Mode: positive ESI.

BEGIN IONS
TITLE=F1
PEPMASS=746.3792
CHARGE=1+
746.3796 999 C38H49FN9O6+ precursor
458.2915 463
129.0775 434 C4H9N4O+
260.1819 376
327.1928 340
201.1053 223
199.0884 211 C9H12FN2O2+
213.1052 179
171.0918 170 C11H11N2+
230.1324 161
86.0654 142
229.1024 113
286.1256 113
229.1365 112
744.4125 111
459.2962 109
120.0561 107
116.0440 97
136.0502 94 C6H6N3O+
240.1200 92
159.0681 92 C5H8FN4O+
213.0689 92
185.1442 91 C10H18FN2+
743.4253 89
215.1205 84
70.0333 83
212.1194 82 C10H15FN3O+
728.3680 82 C38H47FN9O5+
314.1219 81
245.1687 81 C17H22F+
743.3638 79
169.1108 78
205.0791 76
199.1610 75 C11H20FN2+
285.1381 72 C20H17N2+
197.1092 71 C10H14FN2O+
END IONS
Formula only (level 4): C38H48FN9O6, [M+H]+. RT = 178 s

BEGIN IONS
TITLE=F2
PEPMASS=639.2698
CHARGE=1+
439.1581 999
275.0666 679
257.0551 485 C13H9N2O4+
239.0432 272 C11H6F3N2O+
440.1617 218
276.0700 81
258.0586 63
314.1960 50
441.1628 46
201.1047 35
213.1053 34
413.2687 30
240.0471 30
END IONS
C35H38F3N2O6+ fits the precursor and fragments; [M+H]+ of C35H37F3N2O6. Structure not assigned. RT = 199 s

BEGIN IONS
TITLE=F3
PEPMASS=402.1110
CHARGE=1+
189.1077 999
142.0259 794
387.0861 771 C16H16F3N3O3S+•
175.0907 731 C7H15N2OS+
161.1104 659 C7H17N2S+
233.0645 626 C10H14FO3S+
261.0611 496
147.0572 471 C5H8FN2O2+
285.2078 434
149.0732 385
402.1099 382 C17H19F3N3O3S+ precursor
384.0988 347 C17H17F3N3O2S+
312.0511 309 C14H12F2NO3S+
360.0980 304 C15H17F3N3O2S+
330.0632 303
345.0769 300 C16H16F3O3S+
370.0824 289 C16H15F3N3O2S+
343.0940 271 C15H17F2N2O3S+
147.0930 252 C6H12FN2O+
219.0470 220 C12H11O2S+
163.0899 211 C6H15N2OS+
215.0530 199
374.1161 194 C16H19F3N3O2S+
299.0783 191 C17H10F3N2+
326.0913 184
388.0905 180
325.0836 167 C12H16F3N2O3S+
201.1085 163
119.0594 156 C7H7N2+
327.0788 149 C15H14F3N2OS+
328.0725 145
332.1008 145 C17H13F3N3O+
161.0746 143 C6H13N2OS+
234.0647 143
96.0158 142
229.1409 138
END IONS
Formula only (level 4): C17H18F3N3O3S, [M+H]+. RT = 269 s

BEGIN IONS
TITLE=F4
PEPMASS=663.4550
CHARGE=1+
495.2635 999 C30H40O4P+
551.3280 715 C34H48O4P+
607.3915 419 C38H56O4P+
496.2659 389
439.1967 334
552.3268 260
608.3949 162
440.2027 136
663.4559 107 C42H64O4P+ precursor
497.2660 98
383.1294 56
553.3297 47
609.3964 35
661.4331 27
661.4858 23
END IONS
[M+H]+ of Tris(2,4-di-tert-butylphenyl)phosphate (C42H63O4P); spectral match. CC(C)(C)c1ccc(OP(=O)(Oc2ccc(C(C)(C)C)cc2C(C)(C)C)Oc2ccc(C(C)(C)C)cc2C(C)(C)C)c(C(C)(C)C)c1. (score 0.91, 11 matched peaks). RT = 511 s

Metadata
Sample origin: Suillus umbonatus
Mass spectrometer: impact HD
Extract: methanol
Material: mushroom fruiting body tissue
Setting: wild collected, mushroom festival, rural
Project: Mount Pisgah Mushrooms 2019 Samples
Tags: Mushrooms, Mount Pisgah
MassIVE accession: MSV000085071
